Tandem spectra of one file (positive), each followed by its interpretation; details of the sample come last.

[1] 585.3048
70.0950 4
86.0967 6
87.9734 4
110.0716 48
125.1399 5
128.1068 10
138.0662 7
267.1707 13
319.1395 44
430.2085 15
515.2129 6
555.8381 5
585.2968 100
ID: No annotation. It comes off at 5.1 min.

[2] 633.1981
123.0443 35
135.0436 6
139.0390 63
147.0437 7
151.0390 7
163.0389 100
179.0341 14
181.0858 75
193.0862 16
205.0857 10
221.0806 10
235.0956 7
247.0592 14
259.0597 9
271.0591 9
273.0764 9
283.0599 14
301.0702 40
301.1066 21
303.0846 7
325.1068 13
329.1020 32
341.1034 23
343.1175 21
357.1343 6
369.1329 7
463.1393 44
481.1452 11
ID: Likely formula C34H32O12 ([M+H]+, ion C34H33O12+). Estimated probability 0.96. It comes off at 4.9 min.
Assigned peaks: 481.1452 C33H21O4+; 463.1393 C26H23O8+; 369.1329 C21H21O6+; 357.1343 C20H21O6+; 343.1175 C19H19O6+; 341.1034 C19H17O6+; 329.1020 C18H17O6+; 325.1068 C19H17O5+; 303.0846 C16H15O6+; 301.1066 C17H17O5+; 301.0702 C16H13O6+; 283.0599 C16H11O5+; 273.0764 C15H13O5+; 271.0591 C15H11O5+; 259.0597 C14H11O5+; 247.0592 C13H11O5+; 235.0956 C13H15O4+; 221.0806 C12H13O4+; 205.0857 C12H13O3+; 193.0862 C11H13O3+; 181.0858 C10H13O3+; 179.0341 C9H7O4+; 163.0389 C9H7O3+; 151.0390 C8H7O3+; 147.0437 C9H7O2+; 139.0390 C7H7O3+; 135.0436 C8H7O2+; 123.0443 C7H7O2+

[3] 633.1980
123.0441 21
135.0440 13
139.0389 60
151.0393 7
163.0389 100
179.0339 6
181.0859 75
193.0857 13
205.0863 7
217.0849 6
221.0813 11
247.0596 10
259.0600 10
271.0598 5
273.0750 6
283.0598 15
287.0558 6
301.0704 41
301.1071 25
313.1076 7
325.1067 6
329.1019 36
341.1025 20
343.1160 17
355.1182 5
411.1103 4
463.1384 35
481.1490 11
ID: Likely formula C34H32O12 ([M+H]+, ion C34H33O12+). Estimated probability 0.97. It comes off at 4.9 min.
Assigned peaks: 481.1490 C26H25O9+; 463.1384 C26H23O8+; 411.1103 C22H19O8+; 355.1182 C20H19O6+; 343.1160 C19H19O6+; 341.1025 C19H17O6+; 329.1019 C18H17O6+; 325.1067 C19H17O5+; 313.1076 C18H17O5+; 301.1071 C17H17O5+; 301.0704 C16H13O6+; 287.0558 C15H11O6+; 283.0598 C16H11O5+; 273.0750 C15H13O5+; 271.0598 C15H11O5+; 259.0600 C14H11O5+; 247.0596 C13H11O5+; 221.0813 C12H13O4+; 217.0849 C13H13O3+; 205.0863 C12H13O3+; 193.0857 C11H13O3+; 181.0859 C10H13O3+; 179.0339 C9H7O4+; 163.0389 C9H7O3+; 151.0393 C8H7O3+; 139.0389 C7H7O3+; 135.0440 C8H7O2+; 123.0441 C7H7O2+

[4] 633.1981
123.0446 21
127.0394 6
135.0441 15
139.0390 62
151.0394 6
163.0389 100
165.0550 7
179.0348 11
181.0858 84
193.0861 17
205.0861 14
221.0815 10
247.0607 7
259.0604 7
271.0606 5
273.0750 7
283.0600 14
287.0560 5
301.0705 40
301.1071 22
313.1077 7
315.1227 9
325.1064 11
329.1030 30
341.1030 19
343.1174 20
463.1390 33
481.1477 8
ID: Likely formula C34H32O12 ([M+H]+, ion C34H33O12+). Estimated probability 0.97. It comes off at 4.9 min.
Assigned peaks: 481.1477 C26H25O9+; 463.1390 C26H23O8+; 343.1174 C19H19O6+; 341.1030 C19H17O6+; 329.1030 C18H17O6+; 325.1064 C19H17O5+; 315.1227 C18H19O5+; 313.1077 C18H17O5+; 301.1071 C17H17O5+; 301.0705 C16H13O6+; 287.0560 C15H11O6+; 283.0600 C16H11O5+; 273.0750 C15H13O5+; 271.0606 C15H11O5+; 259.0604 C14H11O5+; 247.0607 C13H11O5+; 221.0815 C12H13O4+; 205.0861 C12H13O3+; 193.0861 C11H13O3+; 181.0858 C10H13O3+; 179.0348 C9H7O4+; 165.0550 C9H9O3+; 163.0389 C9H7O3+; 151.0394 C8H7O3+; 139.0390 C7H7O3+; 135.0441 C8H7O2+; 127.0394 C6H7O3+; 123.0446 C7H7O2+

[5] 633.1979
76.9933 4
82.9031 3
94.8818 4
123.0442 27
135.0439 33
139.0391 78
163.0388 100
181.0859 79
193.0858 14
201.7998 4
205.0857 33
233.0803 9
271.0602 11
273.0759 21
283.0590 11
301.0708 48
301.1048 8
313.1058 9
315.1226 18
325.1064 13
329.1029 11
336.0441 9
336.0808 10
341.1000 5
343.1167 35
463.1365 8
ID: Likely formula C34H32O12 ([M+H]+, ion C34H33O12+). Estimated probability 0.95. It comes off at 5.1 min.
Assigned peaks: 463.1365 C26H23O8+; 343.1167 C19H19O6+; 341.1000 C19H17O6+; 329.1029 C18H17O6+; 325.1064 C19H17O5+; 315.1226 C18H19O5+; 313.1058 C18H17O5+; 301.0708 C16H13O6+; 283.0590 C16H11O5+; 273.0759 C15H13O5+; 271.0602 C15H11O5+; 233.0803 C13H13O4+; 205.0857 C12H13O3+; 193.0858 C11H13O3+; 181.0859 C10H13O3+; 163.0388 C9H7O3+; 139.0391 C7H7O3+; 135.0439 C8H7O2+; 123.0442 C7H7O2+

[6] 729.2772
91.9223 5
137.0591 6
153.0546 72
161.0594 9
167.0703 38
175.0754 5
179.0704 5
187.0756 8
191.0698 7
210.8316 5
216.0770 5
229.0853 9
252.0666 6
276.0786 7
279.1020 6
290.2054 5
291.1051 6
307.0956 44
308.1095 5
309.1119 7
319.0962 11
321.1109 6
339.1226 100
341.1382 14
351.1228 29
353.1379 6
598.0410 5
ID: Ion formula C37H45O15+; adduct and structure open. Estimated probability 0.92. It comes off at 4.8 min.
Assigned peaks: 353.1379 C21H21O5+; 351.1228 C21H19O5+; 341.1382 C20H21O5+; 339.1226 C20H19O5+; 321.1109 C20H17O4+; 319.0962 C20H15O4+; 309.1119 C19H17O4+; 307.0956 C19H15O4+; 279.1020 C18H15O3+; 229.0853 C14H13O3+; 191.0698 C11H11O3+; 187.0756 C12H11O2+; 179.0704 C10H11O3+; 175.0754 C11H11O2+; 167.0703 C9H11O3+; 161.0594 C10H9O2+; 153.0546 C8H9O3+; 137.0591 C8H9O2+

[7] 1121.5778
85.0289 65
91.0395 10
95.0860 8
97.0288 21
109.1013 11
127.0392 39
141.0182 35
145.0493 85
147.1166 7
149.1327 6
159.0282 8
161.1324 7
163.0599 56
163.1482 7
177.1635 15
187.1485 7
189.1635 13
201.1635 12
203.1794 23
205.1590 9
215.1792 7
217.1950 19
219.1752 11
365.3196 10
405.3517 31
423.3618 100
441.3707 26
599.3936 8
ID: Likely formula C54H88O24 ([M+H]+, ion C54H89O24+). Likely class: Prenol lipids. Estimated probability 0.87. It comes off at 4.9 min.
Assigned peaks: 441.3707 C30H49O2+; 423.3618 C30H47O+; 405.3517 C30H45+; 365.3196 C27H41+; 219.1752 C15H23O+; 217.1950 C16H25+; 215.1792 C16H23+; 205.1590 C14H21O+; 203.1794 C15H23+; 201.1635 C15H21+; 189.1635 C14H21+; 187.1485 C14H19+; 177.1635 C13H21+; 163.1482 C12H19+; 163.0599 C6H11O5+; 161.1324 C12H17+; 159.0282 C6H7O5+; 149.1327 C11H17+; 147.1166 C11H15+; 145.0493 C6H9O4+; 141.0182 C6H5O4+; 127.0392 C6H7O3+; 109.1013 C8H13+; 97.0288 C5H5O2+; 95.0860 C7H11+; 91.0395 C3H7O3+; 85.0289 C4H5O2+

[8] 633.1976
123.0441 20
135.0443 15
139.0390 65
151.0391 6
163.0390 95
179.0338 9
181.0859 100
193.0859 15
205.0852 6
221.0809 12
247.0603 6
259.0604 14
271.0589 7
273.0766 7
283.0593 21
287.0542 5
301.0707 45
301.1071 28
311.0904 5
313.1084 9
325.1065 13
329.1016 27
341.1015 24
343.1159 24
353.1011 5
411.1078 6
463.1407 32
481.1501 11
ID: Likely formula C34H32O12 ([M+H]+, ion C34H33O12+). Estimated probability 0.97. It comes off at 4.9 min.
Assigned peaks: 481.1501 C26H25O9+; 463.1407 C26H23O8+; 411.1078 C22H19O8+; 353.1011 C20H17O6+; 343.1159 C19H19O6+; 341.1015 C19H17O6+; 329.1016 C18H17O6+; 325.1065 C19H17O5+; 313.1084 C18H17O5+; 311.0904 C18H15O5+; 301.1071 C17H17O5+; 301.0707 C16H13O6+; 287.0542 C15H11O6+; 283.0593 C16H11O5+; 273.0766 C15H13O5+; 271.0589 C15H11O5+; 259.0604 C14H11O5+; 247.0603 C13H11O5+; 221.0809 C12H13O4+; 205.0852 C12H13O3+; 193.0859 C11H13O3+; 181.0859 C10H13O3+; 179.0338 C9H7O4+; 163.0390 C9H7O3+; 151.0391 C8H7O3+; 139.0390 C7H7O3+; 135.0443 C8H7O2+; 123.0441 C7H7O2+

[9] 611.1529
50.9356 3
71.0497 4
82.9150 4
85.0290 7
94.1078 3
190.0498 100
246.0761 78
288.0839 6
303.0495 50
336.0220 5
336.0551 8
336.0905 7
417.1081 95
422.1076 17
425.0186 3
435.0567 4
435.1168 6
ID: Unknown. It comes off at 4.9 min.

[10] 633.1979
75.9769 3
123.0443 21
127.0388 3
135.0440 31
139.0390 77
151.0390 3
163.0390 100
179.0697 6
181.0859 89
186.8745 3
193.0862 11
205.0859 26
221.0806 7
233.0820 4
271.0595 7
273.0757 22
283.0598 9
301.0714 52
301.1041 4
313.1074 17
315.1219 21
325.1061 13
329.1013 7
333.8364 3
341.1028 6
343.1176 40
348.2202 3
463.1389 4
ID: Likely formula C34H32O12 ([M+H]+, ion C34H33O12+). Estimated probability 0.96. It comes off at 5.1 min.
Assigned peaks: 463.1389 C26H23O8+; 343.1176 C19H19O6+; 341.1028 C19H17O6+; 329.1013 C18H17O6+; 325.1061 C19H17O5+; 315.1219 C18H19O5+; 313.1074 C18H17O5+; 301.0714 C16H13O6+; 283.0598 C16H11O5+; 273.0757 C15H13O5+; 271.0595 C15H11O5+; 233.0820 C13H13O4+; 221.0806 C12H13O4+; 205.0859 C12H13O3+; 193.0862 C11H13O3+; 181.0859 C10H13O3+; 179.0697 C10H11O3+; 163.0390 C9H7O3+; 139.0390 C7H7O3+; 135.0440 C8H7O2+; 123.0443 C7H7O2+

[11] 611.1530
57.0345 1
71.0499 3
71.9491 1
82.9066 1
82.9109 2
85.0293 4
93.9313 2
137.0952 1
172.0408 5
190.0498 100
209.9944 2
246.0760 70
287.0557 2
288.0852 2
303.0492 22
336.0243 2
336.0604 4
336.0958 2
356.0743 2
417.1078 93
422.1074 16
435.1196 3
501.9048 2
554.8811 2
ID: No confident match or formula. It comes off at 4.8 min.

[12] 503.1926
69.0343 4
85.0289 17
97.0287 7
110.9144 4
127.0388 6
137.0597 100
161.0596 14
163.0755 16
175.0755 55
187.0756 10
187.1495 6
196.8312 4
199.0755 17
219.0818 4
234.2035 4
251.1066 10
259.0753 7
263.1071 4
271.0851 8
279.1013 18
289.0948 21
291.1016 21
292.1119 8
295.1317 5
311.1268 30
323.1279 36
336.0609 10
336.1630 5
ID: Ion formula C26H31O10+; adduct and structure open. Estimated probability 1.00. It comes off at 4.9 min.
Assigned peaks: 323.1279 C20H19O4+; 311.1268 C19H19O4+; 295.1317 C19H19O3+; 291.1016 C19H15O3+; 279.1013 C18H15O3+; 263.1071 C18H15O2+; 259.0753 C18H11O2+; 251.1066 C17H15O2+; 199.0755 C13H11O2+; 187.1495 C14H19+; 187.0756 C12H11O2+; 175.0755 C11H11O2+; 163.0755 C10H11O2+; 161.0596 C10H9O2+; 137.0597 C8H9O2+; 127.0388 C6H7O3+; 97.0287 C5H5O2+; 85.0289 C4H5O2+

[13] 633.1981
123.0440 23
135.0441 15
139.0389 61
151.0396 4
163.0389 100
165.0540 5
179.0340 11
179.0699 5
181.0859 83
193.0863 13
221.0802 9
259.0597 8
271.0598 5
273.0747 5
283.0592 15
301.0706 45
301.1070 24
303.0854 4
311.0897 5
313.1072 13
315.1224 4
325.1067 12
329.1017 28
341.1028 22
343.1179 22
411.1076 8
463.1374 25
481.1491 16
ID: Likely formula C34H32O12 ([M+H]+, ion C34H33O12+). Estimated probability 0.97. It comes off at 4.9 min.
Assigned peaks: 481.1491 C26H25O9+; 463.1374 C26H23O8+; 411.1076 C22H19O8+; 343.1179 C19H19O6+; 341.1028 C19H17O6+; 329.1017 C18H17O6+; 325.1067 C19H17O5+; 313.1072 C18H17O5+; 311.0897 C18H15O5+; 303.0854 C16H15O6+; 301.1070 C17H17O5+; 301.0706 C16H13O6+; 283.0592 C16H11O5+; 273.0747 C15H13O5+; 271.0598 C15H11O5+; 259.0597 C14H11O5+; 221.0802 C12H13O4+; 193.0863 C11H13O3+; 181.0859 C10H13O3+; 179.0699 C10H11O3+; 179.0340 C9H7O4+; 165.0540 C9H9O3+; 163.0389 C9H7O3+; 139.0389 C7H7O3+; 135.0441 C8H7O2+; 123.0440 C7H7O2+

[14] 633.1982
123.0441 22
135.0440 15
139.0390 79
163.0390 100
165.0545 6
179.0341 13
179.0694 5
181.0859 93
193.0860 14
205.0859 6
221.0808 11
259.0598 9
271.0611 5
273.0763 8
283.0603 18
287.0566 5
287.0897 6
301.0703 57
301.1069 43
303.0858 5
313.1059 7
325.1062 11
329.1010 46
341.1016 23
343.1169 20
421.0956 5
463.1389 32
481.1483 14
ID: Likely formula C34H32O12 ([M+H]+, ion C34H33O12+). Estimated probability 0.97. It comes off at 4.9 min.
Assigned peaks: 481.1483 C26H25O9+; 463.1389 C26H23O8+; 343.1169 C19H19O6+; 341.1016 C19H17O6+; 329.1010 C18H17O6+; 325.1062 C19H17O5+; 313.1059 C18H17O5+; 303.0858 C16H15O6+; 301.1069 C17H17O5+; 301.0703 C16H13O6+; 287.0897 C16H15O5+; 287.0566 C15H11O6+; 283.0603 C16H11O5+; 273.0763 C15H13O5+; 271.0611 C15H11O5+; 259.0598 C14H11O5+; 221.0808 C12H13O4+; 205.0859 C12H13O3+; 193.0860 C11H13O3+; 181.0859 C10H13O3+; 179.0694 C10H11O3+; 179.0341 C9H7O4+; 165.0545 C9H9O3+; 163.0390 C9H7O3+; 139.0390 C7H7O3+; 135.0440 C8H7O2+; 123.0441 C7H7O2+

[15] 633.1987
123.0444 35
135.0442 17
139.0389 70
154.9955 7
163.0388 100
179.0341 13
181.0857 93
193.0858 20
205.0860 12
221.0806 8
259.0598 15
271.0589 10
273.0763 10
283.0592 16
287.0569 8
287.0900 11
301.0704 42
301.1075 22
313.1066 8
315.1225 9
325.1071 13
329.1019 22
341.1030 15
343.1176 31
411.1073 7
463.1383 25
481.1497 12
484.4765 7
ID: Likely formula C34H32O12 ([M+H]+, ion C34H33O12+). Estimated probability 0.97. It comes off at 5.0 min.
Assigned peaks: 481.1497 C26H25O9+; 463.1383 C26H23O8+; 411.1073 C22H19O8+; 343.1176 C19H19O6+; 341.1030 C19H17O6+; 329.1019 C18H17O6+; 325.1071 C19H17O5+; 315.1225 C18H19O5+; 313.1066 C18H17O5+; 301.1075 C17H17O5+; 301.0704 C16H13O6+; 287.0900 C16H15O5+; 287.0569 C15H11O6+; 283.0592 C16H11O5+; 273.0763 C15H13O5+; 271.0589 C15H11O5+; 259.0598 C14H11O5+; 221.0806 C12H13O4+; 205.0860 C12H13O3+; 193.0858 C11H13O3+; 181.0857 C10H13O3+; 179.0341 C9H7O4+; 163.0388 C9H7O3+; 139.0389 C7H7O3+; 135.0442 C8H7O2+; 123.0444 C7H7O2+

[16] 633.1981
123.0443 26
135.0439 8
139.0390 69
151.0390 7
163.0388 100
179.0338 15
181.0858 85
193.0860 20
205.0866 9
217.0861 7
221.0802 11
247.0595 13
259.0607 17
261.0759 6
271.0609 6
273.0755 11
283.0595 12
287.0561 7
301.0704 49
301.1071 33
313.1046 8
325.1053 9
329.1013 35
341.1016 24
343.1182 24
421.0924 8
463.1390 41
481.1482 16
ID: Likely formula C34H32O12 ([M+H]+, ion C34H33O12+). Estimated probability 0.96. It comes off at 4.9 min.
Assigned peaks: 481.1482 C26H25O9+; 463.1390 C26H23O8+; 421.0924 C23H17O8+; 343.1182 C19H19O6+; 341.1016 C19H17O6+; 329.1013 C18H17O6+; 325.1053 C19H17O5+; 301.1071 C17H17O5+; 301.0704 C16H13O6+; 287.0561 C15H11O6+; 283.0595 C16H11O5+; 273.0755 C15H13O5+; 271.0609 C15H11O5+; 261.0759 C14H13O5+; 259.0607 C14H11O5+; 247.0595 C13H11O5+; 221.0802 C12H13O4+; 217.0861 C13H13O3+; 205.0866 C12H13O3+; 193.0860 C11H13O3+; 181.0858 C10H13O3+; 179.0338 C9H7O4+; 163.0388 C9H7O3+; 151.0390 C8H7O3+; 139.0390 C7H7O3+; 135.0439 C8H7O2+; 123.0443 C7H7O2+

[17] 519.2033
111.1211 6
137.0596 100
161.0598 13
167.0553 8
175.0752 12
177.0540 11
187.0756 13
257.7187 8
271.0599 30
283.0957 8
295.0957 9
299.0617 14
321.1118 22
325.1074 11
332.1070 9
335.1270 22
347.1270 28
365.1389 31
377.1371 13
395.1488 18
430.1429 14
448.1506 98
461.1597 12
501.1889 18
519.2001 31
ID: Ion formula C30H31O8+; adduct and structure open. Estimated probability 0.95. It comes off at 5.0 min.
Assigned peaks: 519.2001 precursor; 501.1889 C30H29O7+ (loss of H2O); 461.1597 C27H25O7+ (loss of C3H6O); 448.1506 C26H24O7+•; 430.1429 C26H22O6+•; 395.1488 C23H23O6+; 377.1371 C23H21O5+; 365.1389 C22H21O5+; 347.1270 C22H19O4+; 335.1270 C21H19O4+; 325.1074 C19H17O5+; 321.1118 C20H17O4+; 295.0957 C18H15O4+; 283.0957 C17H15O4+; 271.0599 C15H11O5+; 187.0756 C12H11O2+; 177.0540 C10H9O3+; 175.0752 C11H11O2+; 167.0553 C5H11O6+; 161.0598 C10H9O2+; 137.0596 C8H9O2+

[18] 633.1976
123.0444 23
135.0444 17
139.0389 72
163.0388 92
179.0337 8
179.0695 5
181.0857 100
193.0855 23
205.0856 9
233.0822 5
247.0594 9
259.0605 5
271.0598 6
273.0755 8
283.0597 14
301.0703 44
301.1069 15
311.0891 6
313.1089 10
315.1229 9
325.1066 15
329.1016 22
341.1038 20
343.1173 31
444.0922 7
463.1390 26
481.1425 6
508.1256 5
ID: Likely formula C34H32O12 ([M+H]+, ion C34H33O12+). Estimated probability 0.97. It comes off at 4.9 min.
Assigned peaks: 481.1425 C33H21O4+; 463.1390 C26H23O8+; 343.1173 C19H19O6+; 341.1038 C19H17O6+; 329.1016 C18H17O6+; 325.1066 C19H17O5+; 315.1229 C18H19O5+; 313.1089 C18H17O5+; 301.1069 C17H17O5+; 301.0703 C16H13O6+; 283.0597 C16H11O5+; 273.0755 C15H13O5+; 271.0598 C15H11O5+; 259.0605 C14H11O5+; 247.0594 C13H11O5+; 233.0822 C13H13O4+; 205.0856 C12H13O3+; 193.0855 C11H13O3+; 181.0857 C10H13O3+; 179.0695 C10H11O3+; 179.0337 C9H7O4+; 163.0388 C9H7O3+; 139.0389 C7H7O3+; 135.0444 C8H7O2+; 123.0444 C7H7O2+

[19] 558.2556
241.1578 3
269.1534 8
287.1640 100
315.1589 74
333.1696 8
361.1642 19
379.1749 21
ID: Likely formula C26H36O12 ([M+NH4]+, ion C26H40NO12+). Likely class: Prenol lipids. Estimated probability 0.99. It comes off at 5.0 min.
Assigned peaks: 379.1749 C20H27O7+; 361.1642 C20H25O6+; 333.1696 C19H25O5+; 315.1589 C19H23O4+; 287.1640 C18H23O3+; 269.1534 C18H21O2+

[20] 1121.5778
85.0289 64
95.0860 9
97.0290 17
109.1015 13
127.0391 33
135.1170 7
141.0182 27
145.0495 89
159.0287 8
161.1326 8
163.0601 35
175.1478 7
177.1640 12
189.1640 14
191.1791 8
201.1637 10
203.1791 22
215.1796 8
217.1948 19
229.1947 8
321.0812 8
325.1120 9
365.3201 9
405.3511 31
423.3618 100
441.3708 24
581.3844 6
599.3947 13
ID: Likely formula C54H88O24 ([M+H]+, ion C54H89O24+). Likely class: Prenol lipids. Estimated probability 0.87. It comes off at 4.9 min.
Assigned peaks: 441.3708 C30H49O2+; 423.3618 C30H47O+; 405.3511 C30H45+; 365.3201 C27H41+; 325.1120 C12H21O10+; 321.0812 C12H17O10+; 229.1947 C17H25+; 217.1948 C16H25+; 215.1796 C16H23+; 203.1791 C15H23+; 201.1637 C15H21+; 191.1791 C14H23+; 189.1640 C14H21+; 177.1640 C13H21+; 175.1478 C13H19+; 163.0601 C6H11O5+; 161.1326 C12H17+; 159.0287 C6H7O5+; 145.0495 C6H9O4+; 141.0182 C6H5O4+; 135.1170 C10H15+; 127.0391 C6H7O3+; 109.1015 C8H13+; 97.0290 C5H5O2+; 95.0860 C7H11+; 85.0289 C4H5O2+

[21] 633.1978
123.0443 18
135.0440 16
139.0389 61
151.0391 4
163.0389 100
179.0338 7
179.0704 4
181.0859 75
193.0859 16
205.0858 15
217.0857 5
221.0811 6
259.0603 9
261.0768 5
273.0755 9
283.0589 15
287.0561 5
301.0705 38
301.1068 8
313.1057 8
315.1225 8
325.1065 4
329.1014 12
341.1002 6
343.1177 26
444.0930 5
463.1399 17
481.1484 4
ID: Likely formula C34H32O12 ([M+H]+, ion C34H33O12+). Estimated probability 0.97. It comes off at 4.8 min.
Assigned peaks: 463.1399 C26H23O8+; 343.1177 C19H19O6+; 341.1002 C19H17O6+; 329.1014 C18H17O6+; 325.1065 C19H17O5+; 315.1225 C18H19O5+; 313.1057 C18H17O5+; 301.1068 C17H17O5+; 301.0705 C16H13O6+; 287.0561 C15H11O6+; 283.0589 C16H11O5+; 273.0755 C15H13O5+; 261.0768 C14H13O5+; 259.0603 C14H11O5+; 221.0811 C12H13O4+; 217.0857 C13H13O3+; 205.0858 C12H13O3+; 193.0859 C11H13O3+; 181.0859 C10H13O3+; 179.0704 C10H11O3+; 179.0338 C9H7O4+; 163.0389 C9H7O3+; 151.0391 C8H7O3+; 139.0389 C7H7O3+; 135.0440 C8H7O2+; 123.0443 C7H7O2+

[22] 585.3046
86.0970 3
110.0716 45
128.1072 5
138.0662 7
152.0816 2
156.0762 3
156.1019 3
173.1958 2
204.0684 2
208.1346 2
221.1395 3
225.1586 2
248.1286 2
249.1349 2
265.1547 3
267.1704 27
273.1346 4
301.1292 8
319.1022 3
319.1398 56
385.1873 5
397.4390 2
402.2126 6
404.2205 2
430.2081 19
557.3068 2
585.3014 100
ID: No confident match or formula. It comes off at 5.1 min.

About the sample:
Organism: Wisteria frutescens
MS platform: Orbitrap Fusion
Study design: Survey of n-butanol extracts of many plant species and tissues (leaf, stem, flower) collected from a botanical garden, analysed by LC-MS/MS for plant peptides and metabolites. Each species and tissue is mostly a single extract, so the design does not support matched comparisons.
Setting: botanical garden, adult live plants
Dataset: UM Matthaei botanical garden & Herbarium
Keywords: Plant peptides
Accession: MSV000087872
